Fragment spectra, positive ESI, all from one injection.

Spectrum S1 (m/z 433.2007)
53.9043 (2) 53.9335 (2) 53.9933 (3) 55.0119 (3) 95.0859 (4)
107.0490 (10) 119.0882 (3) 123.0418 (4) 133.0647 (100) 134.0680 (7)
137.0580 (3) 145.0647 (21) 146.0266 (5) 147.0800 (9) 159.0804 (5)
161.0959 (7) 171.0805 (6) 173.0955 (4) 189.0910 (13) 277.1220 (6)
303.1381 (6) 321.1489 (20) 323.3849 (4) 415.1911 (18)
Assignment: The ion is C27H29O5+. Estimated probability 0.98. Elutes at 258 s.
Peaks:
95.0859 = C7H11+
107.0490 = C7H7O+
133.0647 = C9H9O+
145.0647 = C10H9O+
147.0800 = C10H11O+
159.0804 = C11H11O+
161.0959 = C11H13O+
171.0805 = C12H11O+
189.0910 = C12H13O2+
277.1220 = C19H17O2+
303.1381 = C21H19O2+
321.1489 = C21H21O3+
415.1911 = C27H27O4+ loss of H2O

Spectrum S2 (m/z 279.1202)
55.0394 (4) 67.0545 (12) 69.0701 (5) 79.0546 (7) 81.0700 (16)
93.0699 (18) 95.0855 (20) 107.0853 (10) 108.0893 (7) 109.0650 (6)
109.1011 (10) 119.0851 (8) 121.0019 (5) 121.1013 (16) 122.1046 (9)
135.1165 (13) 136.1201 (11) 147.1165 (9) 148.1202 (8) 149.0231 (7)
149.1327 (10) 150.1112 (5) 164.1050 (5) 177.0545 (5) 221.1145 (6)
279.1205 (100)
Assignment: The ion is C13H20NaO5+. This ion alone may not settle the call. Estimated probability 0.93. Elutes at 252 s.
Peaks:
67.0545 = C5H7+
69.0701 = C5H9+
79.0546 = C6H7+
81.0700 = C6H9+
93.0699 = C7H9+
95.0855 = C7H11+
107.0853 = C8H11+
109.0650 = C7H9O+
109.1011 = C8H13+
119.0851 = C9H11+
121.1013 = C9H13+
135.1165 = C10H15+
147.1165 = C11H15+
149.0231 = C8H5O3+
149.1327 = C11H17+
177.0545 = C10H9O3+
221.1145 = C11H18NaO3+ loss of C2H2O2
279.1205 = precursor

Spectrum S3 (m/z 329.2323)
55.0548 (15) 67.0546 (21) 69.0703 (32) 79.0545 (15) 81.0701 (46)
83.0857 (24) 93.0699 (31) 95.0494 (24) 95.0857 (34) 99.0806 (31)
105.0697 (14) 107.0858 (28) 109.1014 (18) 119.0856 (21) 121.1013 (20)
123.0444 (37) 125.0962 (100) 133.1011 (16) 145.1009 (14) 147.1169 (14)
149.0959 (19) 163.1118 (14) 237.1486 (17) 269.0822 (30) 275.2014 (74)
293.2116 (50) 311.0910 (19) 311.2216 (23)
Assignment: The ion is C18H33O5+. Estimated probability 1.00. Elutes at 210 s.
Peaks:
55.0548 = C4H7+
67.0546 = C5H7+
69.0703 = C5H9+
79.0545 = C6H7+
81.0701 = C6H9+
83.0857 = C6H11+
93.0699 = C7H9+
95.0494 = C6H7O+
95.0857 = C7H11+
99.0806 = C6H11O+
105.0697 = C8H9+
107.0858 = C8H11+
109.1014 = C8H13+
119.0856 = C9H11+
121.1013 = C9H13+
123.0444 = C7H7O2+
125.0962 = C8H13O+
133.1011 = C10H13+
145.1009 = C11H13+
147.1169 = C11H15+
149.0959 = C10H13O+
163.1118 = C11H15O+
275.2014 = C18H27O2+ loss of 3 H2O
293.2116 = C18H29O3+ loss of 2 H2O
311.2216 = C18H31O4+ loss of H2O

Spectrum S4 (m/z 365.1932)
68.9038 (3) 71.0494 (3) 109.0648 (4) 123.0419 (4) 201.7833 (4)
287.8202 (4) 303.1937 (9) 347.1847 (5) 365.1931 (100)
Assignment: The ion is C18H30NaO6+. Estimated probability 0.90. Elutes at 264 s.
Peaks:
71.0494 = C4H7O+
109.0648 = C7H9O+
123.0419 = C5H8NaO2+
303.1937 = C17H28NaO3+ loss of CH2O3
365.1931 = precursor
Ranked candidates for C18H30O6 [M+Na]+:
2,3-Dinor-TXB2 (LMFA03030003), CCCCCC(O)C=CC1OC(O)CC(O)C1CC=CCC(=O)O (0.12)
2,3-Dinor-6-keto-prostaglandin F1 a, CCCCCC(O)C=CC1C(O)CC(O)C1CC(=O)CCC(=O)O (0.03)
none of these (0.85)

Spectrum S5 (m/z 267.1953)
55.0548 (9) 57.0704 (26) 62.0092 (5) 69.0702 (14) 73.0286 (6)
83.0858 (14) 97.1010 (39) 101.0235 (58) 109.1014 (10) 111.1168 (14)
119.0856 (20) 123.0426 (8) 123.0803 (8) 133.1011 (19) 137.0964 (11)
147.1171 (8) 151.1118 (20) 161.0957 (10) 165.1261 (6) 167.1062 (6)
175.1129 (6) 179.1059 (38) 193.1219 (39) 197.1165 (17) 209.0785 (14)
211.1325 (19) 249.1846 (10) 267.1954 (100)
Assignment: The ion is C16H27O3+. Estimated probability 1.00. Elutes at 333 s.
Peaks:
55.0548 = C4H7+
57.0704 = C4H9+
69.0702 = C5H9+
73.0286 = C3H5O2+
83.0858 = C6H11+
97.1010 = C7H13+
101.0235 = C4H5O3+
109.1014 = C8H13+
111.1168 = C8H15+
119.0856 = C9H11+
123.0803 = C8H11O+
133.1011 = C10H13+
137.0964 = C9H13O+
147.1171 = C11H15+
151.1118 = C10H15O+
167.1062 = C10H15O2+
179.1059 = C11H15O2+ loss of C5H12O
193.1219 = C12H17O2+ loss of C4H10O
197.1165 = C11H17O3+ loss of C5H10
211.1325 = C12H19O3+ loss of C4H8
249.1846 = C16H25O2+ loss of H2O
267.1954 = precursor

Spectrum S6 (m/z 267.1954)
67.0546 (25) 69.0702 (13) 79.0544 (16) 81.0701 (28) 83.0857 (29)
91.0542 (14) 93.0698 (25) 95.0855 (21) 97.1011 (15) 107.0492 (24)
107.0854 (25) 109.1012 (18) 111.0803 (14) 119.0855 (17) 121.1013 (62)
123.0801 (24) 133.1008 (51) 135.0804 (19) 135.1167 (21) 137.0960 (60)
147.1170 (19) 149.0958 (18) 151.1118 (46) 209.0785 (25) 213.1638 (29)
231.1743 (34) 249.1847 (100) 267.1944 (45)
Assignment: The ion is C16H27O3+. Estimated probability 1.00. Elutes at 267 s.
Peaks:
67.0546 = C5H7+
69.0702 = C5H9+
79.0544 = C6H7+
81.0701 = C6H9+
83.0857 = C6H11+
91.0542 = C7H7+
93.0698 = C7H9+
95.0855 = C7H11+
97.1011 = C7H13+
107.0492 = C7H7O+
107.0854 = C8H11+
109.1012 = C8H13+
111.0803 = C7H11O+
119.0855 = C9H11+
121.1013 = C9H13+
123.0801 = C8H11O+
133.1008 = C10H13+
135.0804 = C9H11O+
135.1167 = C10H15+
137.0960 = C9H13O+
147.1170 = C11H15+
149.0958 = C10H13O+
151.1118 = C10H15O+
213.1638 = C16H21+ loss of 3 H2O
231.1743 = C16H23O+ loss of 2 H2O
249.1847 = C16H25O2+ loss of H2O
267.1944 = precursor

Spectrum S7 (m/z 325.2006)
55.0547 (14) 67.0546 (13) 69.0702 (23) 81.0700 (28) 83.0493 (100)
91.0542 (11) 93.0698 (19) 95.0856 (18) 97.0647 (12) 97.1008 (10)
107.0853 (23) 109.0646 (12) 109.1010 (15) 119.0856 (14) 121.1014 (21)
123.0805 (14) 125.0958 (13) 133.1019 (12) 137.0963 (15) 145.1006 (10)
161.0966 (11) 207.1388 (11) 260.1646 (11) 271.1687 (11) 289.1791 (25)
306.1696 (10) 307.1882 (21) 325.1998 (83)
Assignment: The ion is C18H29O5+. Estimated probability 1.00. Elutes at 241 s.
Peaks:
55.0547 = C4H7+
67.0546 = C5H7+
69.0702 = C5H9+
81.0700 = C6H9+
83.0493 = C5H7O+
91.0542 = C7H7+
93.0698 = C7H9+
95.0856 = C7H11+
97.0647 = C6H9O+
97.1008 = C7H13+
107.0853 = C8H11+
109.0646 = C7H9O+
109.1010 = C8H13+
119.0856 = C9H11+
121.1014 = C9H13+
123.0805 = C8H11O+
125.0958 = C8H13O+
133.1019 = C10H13+
137.0963 = C9H13O+
145.1006 = C11H13+
161.0966 = C11H13O+
207.1388 = C13H19O2+
271.1687 = C18H23O2+ loss of 3 H2O
289.1791 = C18H25O3+ loss of 2 H2O
325.1998 = precursor

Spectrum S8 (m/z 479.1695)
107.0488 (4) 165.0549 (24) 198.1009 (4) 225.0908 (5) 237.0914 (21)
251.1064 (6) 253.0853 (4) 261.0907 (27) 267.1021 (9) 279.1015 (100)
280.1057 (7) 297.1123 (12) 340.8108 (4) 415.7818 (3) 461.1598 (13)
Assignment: Best ion formula, uncertain: C27H27O8+. Estimated probability 0.83. Elutes at 224 s.
Peaks:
107.0488 = C7H7O+
165.0549 = C9H9O3+
225.0908 = C15H13O2+
237.0914 = C16H13O2+
251.1064 = C17H15O2+
253.0853 = C16H13O3+
261.0907 = C18H13O2+
267.1021 = C17H15O3+
279.1015 = C18H15O3+
297.1123 = C18H17O4+
461.1598 = C27H25O7+ loss of H2O

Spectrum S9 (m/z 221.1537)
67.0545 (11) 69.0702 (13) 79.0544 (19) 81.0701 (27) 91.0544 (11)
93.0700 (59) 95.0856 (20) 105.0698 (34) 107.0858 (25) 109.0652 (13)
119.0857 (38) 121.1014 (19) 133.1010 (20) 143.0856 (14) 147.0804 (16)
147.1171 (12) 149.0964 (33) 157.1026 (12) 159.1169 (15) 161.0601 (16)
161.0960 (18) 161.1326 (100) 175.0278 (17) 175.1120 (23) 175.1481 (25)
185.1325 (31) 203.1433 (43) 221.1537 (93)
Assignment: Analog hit: Walleminone | C=C1CC(O)C(O)C(C)C(=O)CC2C1CC2(C)C | [M+H-H2O]+ | delta -14.0157 | -CH2. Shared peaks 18, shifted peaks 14. Ion formula C14H21O2+. The scaffold is a hypothesis. Elutes at 214 s.
Peaks:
67.0545 = C5H7+
69.0702 = C5H9+
79.0544 = C6H7+
81.0701 = C6H9+
91.0544 = C7H7+
93.0700 = C7H9+
95.0856 = C7H11+
105.0698 = C8H9+
107.0858 = C8H11+
109.0652 = C7H9O+
119.0857 = C9H11+
121.1014 = C9H13+
133.1010 = C10H13+ loss of C4H8O2
143.0856 = C11H11+ loss of C3H10O2
147.0804 = C10H11O+ loss of C4H10O
147.1171 = C11H15+ loss of C3H6O2
149.0964 = C10H13O+ loss of C4H8O
159.1169 = C12H15+ loss of C2H6O2
161.0960 = C11H13O+ loss of C3H8O
161.1326 = C12H17+ loss of C2H4O2
175.1120 = C12H15O+ loss of C2H6O
175.1481 = C13H19+ loss of CH2O2
185.1325 = C14H17+ loss of 2 H2O
203.1433 = C14H19O+ loss of H2O
221.1537 = precursor

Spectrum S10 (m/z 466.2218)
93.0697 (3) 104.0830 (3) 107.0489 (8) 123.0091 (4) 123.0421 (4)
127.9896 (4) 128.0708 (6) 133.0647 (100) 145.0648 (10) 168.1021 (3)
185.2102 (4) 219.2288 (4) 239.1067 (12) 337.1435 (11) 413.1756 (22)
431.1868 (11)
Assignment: C27H32NO6+; most likely C27H28O6 as [M+NH4]+. No structure assigned. Estimated probability 0.97. Elutes at 249 s.
Peaks:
107.0489 = C7H7O+
133.0647 = C9H9O+
145.0648 = C10H9O+
239.1067 = C16H15O2+
337.1435 = C21H21O4+
413.1756 = C27H25O4+ loss of 2 H2O + NH3
431.1868 = C27H27O5+ loss of H2O + NH3

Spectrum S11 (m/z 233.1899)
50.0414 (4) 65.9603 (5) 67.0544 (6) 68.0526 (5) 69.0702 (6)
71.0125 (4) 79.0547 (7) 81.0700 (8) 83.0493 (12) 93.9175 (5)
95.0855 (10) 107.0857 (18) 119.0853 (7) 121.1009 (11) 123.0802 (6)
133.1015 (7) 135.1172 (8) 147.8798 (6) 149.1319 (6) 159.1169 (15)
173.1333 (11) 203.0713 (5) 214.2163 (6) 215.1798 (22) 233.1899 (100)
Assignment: The ion is C16H25O+. Estimated probability 0.99. Elutes at 312 s.
Peaks:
67.0544 = C5H7+
69.0702 = C5H9+
79.0547 = C6H7+
81.0700 = C6H9+
83.0493 = C5H7O+
95.0855 = C7H11+
107.0857 = C8H11+
119.0853 = C9H11+
121.1009 = C9H13+
123.0802 = C8H11O+
133.1015 = C10H13+
135.1172 = C10H15+ loss of C6H10O
149.1319 = C11H17+ loss of C5H8O
159.1169 = C12H15+ loss of C4H10O
173.1333 = C13H17+ loss of C3H8O
215.1798 = C16H23+ loss of H2O
233.1899 = precursor

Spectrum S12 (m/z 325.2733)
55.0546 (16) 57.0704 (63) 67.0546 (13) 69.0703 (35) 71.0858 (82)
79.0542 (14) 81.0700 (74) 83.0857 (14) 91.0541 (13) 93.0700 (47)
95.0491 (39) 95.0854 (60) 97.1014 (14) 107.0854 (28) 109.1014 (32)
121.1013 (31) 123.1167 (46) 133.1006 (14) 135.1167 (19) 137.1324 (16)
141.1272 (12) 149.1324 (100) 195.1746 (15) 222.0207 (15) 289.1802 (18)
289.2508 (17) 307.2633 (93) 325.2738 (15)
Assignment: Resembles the [M+H-H2O]+ spectrum of 8-hydroxy-8-(3-octyloxiran-2-yl)octanoic acid (CCCCCCCCC1OC1C(O)CCCCCCC(=O)O, m/z 297.2424); the precursor differs by +C2H4. 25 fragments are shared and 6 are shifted. That gives C20H37O3+. Most simply C2H4 more (chain two carbons longer, or two methyls), position undetermined. Treat the relationship as a lead only. Elutes at 254 s.
Peaks:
55.0546 = C4H7+
57.0704 = C4H9+
67.0546 = C5H7+
69.0703 = C5H9+
71.0858 = C5H11+
79.0542 = C6H7+
81.0700 = C6H9+
83.0857 = C6H11+
93.0700 = C7H9+
95.0854 = C7H11+
97.1014 = C7H13+
107.0854 = C8H11+
109.1014 = C8H13+
121.1013 = C9H13+
123.1167 = C9H15+
133.1006 = C10H13+
135.1167 = C10H15+
137.1324 = C10H17+
141.1272 = C9H17O+
149.1324 = C11H17+
307.2633 = C20H35O2+ loss of H2O
325.2738 = precursor

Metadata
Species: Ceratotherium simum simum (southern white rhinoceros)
Acquired on: Q Exactive
Method: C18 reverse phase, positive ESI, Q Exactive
Sex: female
Material: feces
Setting: zoo
Latitude and longitude as deposited: 32.88 N, 117.23 W
Extract: methanol-water (1:1)
Health: healthy
Study: SD Zoo - Rhino fecal samples 2019
